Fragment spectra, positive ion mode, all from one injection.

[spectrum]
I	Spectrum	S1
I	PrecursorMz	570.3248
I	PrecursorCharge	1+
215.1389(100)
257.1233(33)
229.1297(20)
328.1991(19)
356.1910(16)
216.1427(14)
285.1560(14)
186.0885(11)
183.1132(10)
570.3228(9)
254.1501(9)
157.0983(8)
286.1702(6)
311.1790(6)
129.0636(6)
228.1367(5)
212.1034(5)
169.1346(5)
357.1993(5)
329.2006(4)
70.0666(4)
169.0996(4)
Ion C25H44N7O8+, likely [M+H]+ of C25H43N7O8; structure open. Likely class: Polypeptides. Retention time: 180 s.
Candidates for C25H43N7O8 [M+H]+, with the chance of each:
0.07 CC(N)C(=O)NCC(=O)NCC(=O)NC(C)C(=O)NC(C(=O)N1CCCC1C(=O)NC(C(=O)O)C(C)C)C(C)C (in silico)
0.03 CC(NC(=O)CN)C(=O)NCC(=O)NC(C)C(=O)NC(C(=O)N1CCCC1C(=O)NC(C(=O)O)C(C)C)C(C)C (in silico)
0.90 none of these

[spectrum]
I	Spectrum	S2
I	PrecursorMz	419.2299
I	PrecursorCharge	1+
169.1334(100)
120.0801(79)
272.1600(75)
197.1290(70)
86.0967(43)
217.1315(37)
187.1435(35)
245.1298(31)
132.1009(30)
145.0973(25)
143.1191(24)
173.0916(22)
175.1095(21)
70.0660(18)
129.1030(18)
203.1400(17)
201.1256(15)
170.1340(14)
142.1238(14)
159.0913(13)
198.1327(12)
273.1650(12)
Main product ions: 272.1600 C12H22N3O4+, 169.1334 C9H17N2O+, 120.0801 C8H10N+. Ion C21H31N4O5+, likely [M+H]+ of C21H30N4O5; structure open. Likely class: Polypeptides. Retention time: 204 s.
Candidates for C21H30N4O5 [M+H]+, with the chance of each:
0.23 CC(C)C(NC(=O)C1CCCN1C(=O)C(N)Cc1ccccc1)C(=O)NCC(=O)O (in silico)
0.77 none of these

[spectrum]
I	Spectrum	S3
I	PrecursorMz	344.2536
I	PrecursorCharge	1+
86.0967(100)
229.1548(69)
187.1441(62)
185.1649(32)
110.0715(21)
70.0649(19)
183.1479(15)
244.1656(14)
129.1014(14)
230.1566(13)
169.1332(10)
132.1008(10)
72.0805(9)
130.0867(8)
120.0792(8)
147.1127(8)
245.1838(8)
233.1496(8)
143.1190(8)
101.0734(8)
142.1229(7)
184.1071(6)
Ion C17H34N3O4+, likely [M+H]+ of C17H33N3O4; structure open. Retention time: 215 s.

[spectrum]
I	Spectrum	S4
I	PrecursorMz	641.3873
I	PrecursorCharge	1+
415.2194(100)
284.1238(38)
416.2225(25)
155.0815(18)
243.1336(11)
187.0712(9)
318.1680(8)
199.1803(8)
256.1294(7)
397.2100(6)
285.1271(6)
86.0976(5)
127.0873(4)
Assigned ions: 415.2194 C18H31N4O7+, 284.1238 C12H18N3O5+. Ion C30H53N6O9+, likely [M+H]+ of C30H52N6O9; structure open. Retention time: 244 s.

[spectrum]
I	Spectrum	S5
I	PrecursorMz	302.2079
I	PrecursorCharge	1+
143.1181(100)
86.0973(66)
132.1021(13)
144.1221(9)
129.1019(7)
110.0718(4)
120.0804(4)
Ion C14H28N3O4+, likely [M+H]+ of C14H27N3O4; structure open. Retention time: 208 s.
Candidates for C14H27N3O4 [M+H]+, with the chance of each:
0.17 Gly-Ile-Ile, CCC(C)C(NC(=O)C(NC(=O)CN)C(C)CC)C(=O)O
0.05 Gly-Leu-Ile, CCC(C)C(NC(=O)C(CC(C)C)NC(=O)CN)C(=O)O
0.04 Gly-Ile-Leu, CCC(C)C(NC(=O)CN)C(=O)NC(CC(C)C)C(=O)O
0.74 none of these

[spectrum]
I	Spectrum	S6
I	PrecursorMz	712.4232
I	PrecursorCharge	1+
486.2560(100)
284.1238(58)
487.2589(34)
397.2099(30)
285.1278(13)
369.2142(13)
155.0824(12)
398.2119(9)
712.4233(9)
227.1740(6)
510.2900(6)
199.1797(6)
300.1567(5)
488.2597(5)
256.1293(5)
Ion C33H58N7O10+, likely [M+H]+ of C33H57N7O10; structure open. Likely class: Carboxylic acids and derivatives. Retention time: 238 s.

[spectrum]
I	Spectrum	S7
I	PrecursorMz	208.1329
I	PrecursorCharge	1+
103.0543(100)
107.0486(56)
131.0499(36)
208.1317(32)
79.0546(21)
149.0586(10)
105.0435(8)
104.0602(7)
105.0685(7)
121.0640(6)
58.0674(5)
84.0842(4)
Peaks explained: 131.0499 C9H7O+, 107.0486 C7H7O+, 103.0543 C8H7+, 79.0546 C6H7+. Ion formula C12H18NO2+; adduct and structure open. Retention time: 40 s.

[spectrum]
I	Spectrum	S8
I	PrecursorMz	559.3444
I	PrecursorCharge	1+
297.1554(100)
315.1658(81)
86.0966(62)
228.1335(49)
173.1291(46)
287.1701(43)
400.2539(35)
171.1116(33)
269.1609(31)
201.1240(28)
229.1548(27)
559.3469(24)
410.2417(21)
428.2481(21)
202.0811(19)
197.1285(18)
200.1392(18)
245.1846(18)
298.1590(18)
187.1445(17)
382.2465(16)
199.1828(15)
Ion C25H47N6O8+, likely [M+H]+ of C25H46N6O8; structure open. Retention time: 235 s.

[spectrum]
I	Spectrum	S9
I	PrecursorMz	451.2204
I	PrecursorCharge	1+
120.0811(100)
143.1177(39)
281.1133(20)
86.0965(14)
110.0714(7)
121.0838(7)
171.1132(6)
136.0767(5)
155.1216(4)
Main product ions: 281.1133 C13H17N2O5+, 143.1177 C7H15N2O+, 120.0811 C8H10N+. Ion C21H31N4O7+, likely [M+H]+ of C21H30N4O7; structure open. Likely class: Polypeptides. Retention time: 223 s.

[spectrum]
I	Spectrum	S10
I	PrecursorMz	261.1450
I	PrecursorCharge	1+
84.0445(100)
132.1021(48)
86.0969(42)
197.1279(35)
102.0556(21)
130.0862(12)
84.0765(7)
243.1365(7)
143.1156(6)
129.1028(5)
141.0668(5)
Fragment formulas: 197.1279 C10H17N2O2+, 132.1021 C6H14NO2+, 130.0862 C6H12NO2+, 102.0556 C4H8NO2+, 86.0969 C5H12N+, 84.0445 C4H6NO+. Ion C11H21N2O5+, likely [M+H]+ of C11H20N2O5; structure open. Likely class: Carboxylic acids and derivatives. Retention time: 42 s.
Candidates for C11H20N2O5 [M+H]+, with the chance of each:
0.50 Glu-Leu, CC(C)CC(NC(=O)C(N)CCC(=O)O)C(=O)O
0.04 glutamylisoleucine, CCC(C)C(NC(=O)C(N)CCC(=O)O)C(=O)O
0.46 none of these

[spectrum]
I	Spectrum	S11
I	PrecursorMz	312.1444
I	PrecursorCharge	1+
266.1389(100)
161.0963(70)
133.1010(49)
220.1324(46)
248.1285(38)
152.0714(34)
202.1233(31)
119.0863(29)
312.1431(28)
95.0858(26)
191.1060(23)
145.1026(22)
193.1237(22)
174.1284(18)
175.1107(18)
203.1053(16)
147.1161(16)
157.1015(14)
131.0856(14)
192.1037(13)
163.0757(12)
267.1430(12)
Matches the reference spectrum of 3-Pyrrolidineacetic acid, 2-carboxy-4-[(1Z,3E,5R)-5-carboxy-1-methyl-1,3-hexadien-1-yl]-, (2S,3S,4S)-. Formula C15H21NO6, ion [M+H]+, structure CC(=CC=CC(C)C(=O)O)C1CNC(C(=O)O)C1CC(=O)O. (Carboxylic acids and derivatives). Retention time: 161 s.

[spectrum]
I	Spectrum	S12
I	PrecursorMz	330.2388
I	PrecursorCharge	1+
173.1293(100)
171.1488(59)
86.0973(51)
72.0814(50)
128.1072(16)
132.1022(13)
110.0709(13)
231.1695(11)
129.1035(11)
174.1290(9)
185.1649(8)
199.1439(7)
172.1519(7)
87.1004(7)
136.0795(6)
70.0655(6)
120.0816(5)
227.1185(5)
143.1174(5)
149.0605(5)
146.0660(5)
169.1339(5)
Ion C16H32N3O4+, likely [M+H]+ of C16H31N3O4; structure open. Retention time: 200 s.
Candidates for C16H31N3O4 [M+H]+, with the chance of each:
0.30 Val-Val-Ile, CCC(C)C(NC(=O)C(NC(=O)C(N)C(C)C)C(C)C)C(=O)O
0.09 Val-Val-Leu, CC(C)CC(NC(=O)C(NC(=O)C(N)C(C)C)C(C)C)C(=O)O
0.61 none of these

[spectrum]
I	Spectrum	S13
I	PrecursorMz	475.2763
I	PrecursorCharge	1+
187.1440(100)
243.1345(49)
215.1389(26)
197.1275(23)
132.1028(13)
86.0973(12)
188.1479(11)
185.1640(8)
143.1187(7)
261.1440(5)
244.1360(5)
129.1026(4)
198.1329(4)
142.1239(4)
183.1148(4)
Ion formula C21H39N4O8+; adduct and structure open. Retention time: 225 s.

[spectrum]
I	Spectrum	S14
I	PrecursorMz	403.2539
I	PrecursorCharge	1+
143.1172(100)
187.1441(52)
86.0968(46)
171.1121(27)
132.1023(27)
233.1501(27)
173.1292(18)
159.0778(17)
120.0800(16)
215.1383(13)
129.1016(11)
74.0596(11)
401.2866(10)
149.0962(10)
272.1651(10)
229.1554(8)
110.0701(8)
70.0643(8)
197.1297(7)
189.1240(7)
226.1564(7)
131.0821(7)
Ion C18H35N4O6+, likely [M+H]+ of C18H34N4O6; structure open. Retention time: 219 s.
Candidates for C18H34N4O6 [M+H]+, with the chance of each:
0.07 CC(C)CC(NC(=O)C(NC(=O)C(CC(C)C)NC(=O)CN)C(C)O)C(=O)O (in silico)
0.03 CCC(C)C(NC(=O)CN)C(=O)NC(C(=O)NC(CC(C)C)C(=O)O)C(C)O (in silico)
0.03 CCC(C)C(NC(=O)C(NC(=O)C(CC(C)C)NC(=O)CN)C(C)O)C(=O)O (in silico)
0.87 none of these

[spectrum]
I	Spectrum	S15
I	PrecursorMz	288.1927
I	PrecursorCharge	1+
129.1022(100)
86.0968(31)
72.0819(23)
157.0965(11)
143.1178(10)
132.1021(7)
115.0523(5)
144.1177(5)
Ion C13H26N3O4+, likely [M+H]+ of C13H25N3O4; structure open. Likely class: Carboxylic acids and derivatives. Retention time: 159 s.
Candidates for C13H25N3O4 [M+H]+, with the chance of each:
0.32 Gly-Val-Leu, CC(C)CC(NC(=O)C(NC(=O)CN)C(C)C)C(=O)O
0.07 Gly-Val-Ile, CCC(C)C(NC(=O)C(NC(=O)CN)C(C)C)C(=O)O
0.61 none of these

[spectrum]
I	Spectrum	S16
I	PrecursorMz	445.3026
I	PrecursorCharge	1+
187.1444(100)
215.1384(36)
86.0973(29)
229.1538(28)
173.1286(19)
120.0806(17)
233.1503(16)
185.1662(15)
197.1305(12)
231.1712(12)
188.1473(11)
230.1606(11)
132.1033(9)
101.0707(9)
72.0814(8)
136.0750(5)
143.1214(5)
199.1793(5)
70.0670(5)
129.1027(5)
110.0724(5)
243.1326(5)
Main product ions: 229.1538 C11H21N2O3+, 215.1384 C10H19N2O3+, 187.1444 C9H19N2O2+, 86.0973 C5H12N+. Ion C21H41N4O6+, likely [M+H]+ of C21H40N4O6; structure open. Retention time: 230 s.

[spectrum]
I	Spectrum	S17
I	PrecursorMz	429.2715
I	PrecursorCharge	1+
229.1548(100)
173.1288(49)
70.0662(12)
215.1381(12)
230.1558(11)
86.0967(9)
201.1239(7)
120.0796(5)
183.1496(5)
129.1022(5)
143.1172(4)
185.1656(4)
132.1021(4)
Peaks explained: 229.1548 C11H21N2O3+, 215.1381 C10H19N2O3+, 201.1239 C9H17N2O3+, 183.1496 C10H19N2O+, 173.1288 C8H17N2O2+, 86.0967 C5H12N+. Ion C20H37N4O6+, likely [M+H]+ of C20H36N4O6; structure open. Retention time: 203 s.
Candidates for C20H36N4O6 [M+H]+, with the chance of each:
0.07 CCC(C)C(NC(=O)C1CCCN1C(=O)C(NC(=O)C(N)C(C)O)C(C)C)C(=O)O (in silico)
0.06 CC(C)CC(NC(=O)C1CCCN1C(=O)C(NC(=O)C(N)C(C)O)C(C)C)C(=O)O (in silico)
0.87 none of these

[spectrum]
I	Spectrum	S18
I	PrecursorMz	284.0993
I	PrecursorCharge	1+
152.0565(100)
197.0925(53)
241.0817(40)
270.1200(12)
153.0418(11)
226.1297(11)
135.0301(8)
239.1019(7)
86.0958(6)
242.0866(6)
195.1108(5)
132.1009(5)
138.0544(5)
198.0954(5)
Assigned ions: 197.0925 C9H13N2O3+, 152.0565 C5H6N5O+. Ion C10H14N5O5+, likely [M+H]+ of C10H13N5O5; structure open. Retention time: 23 s.

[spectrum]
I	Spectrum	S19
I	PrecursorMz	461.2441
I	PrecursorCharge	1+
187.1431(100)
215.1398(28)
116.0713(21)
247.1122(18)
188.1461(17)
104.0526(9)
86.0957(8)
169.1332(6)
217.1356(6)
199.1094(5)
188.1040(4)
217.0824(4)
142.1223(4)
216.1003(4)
Main product ions: 215.1398 C10H19N2O3+, 187.1431 C9H19N2O2+, 116.0713 C5H10NO2+. Ion C20H37N4O6S+, likely [M+H]+ of C20H36N4O6S; structure open. Retention time: 208 s.

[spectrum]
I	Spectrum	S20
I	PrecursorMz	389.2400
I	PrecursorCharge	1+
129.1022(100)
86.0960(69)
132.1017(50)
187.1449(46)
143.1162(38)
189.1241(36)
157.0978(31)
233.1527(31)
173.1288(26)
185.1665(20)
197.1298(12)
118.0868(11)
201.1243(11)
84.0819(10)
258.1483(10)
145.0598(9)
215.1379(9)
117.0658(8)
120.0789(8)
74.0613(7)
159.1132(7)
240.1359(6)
Peaks explained: 132.1017 C6H14NO2+, 129.1022 C6H13N2O+, 86.0960 C5H12N+. Ion C17H33N4O6+, likely [M+H]+ of C17H32N4O6; structure open. Retention time: 197 s.
Candidates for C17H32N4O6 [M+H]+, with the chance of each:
0.09 CC(C)CC(NC(=O)C(NC(=O)C(NC(=O)CN)C(C)C)C(C)O)C(=O)O (in silico)
0.05 CCC(C)C(NC(=O)C(NC(=O)C(NC(=O)CN)C(C)C)C(C)O)C(=O)O (in silico)
0.86 none of these

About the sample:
Source given for the study: food metagenome
Instrument: maXis
Material: Mackerel_raw
Method: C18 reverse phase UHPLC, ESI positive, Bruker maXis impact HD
Title: GFOP - Food - Beverage - Data set 1
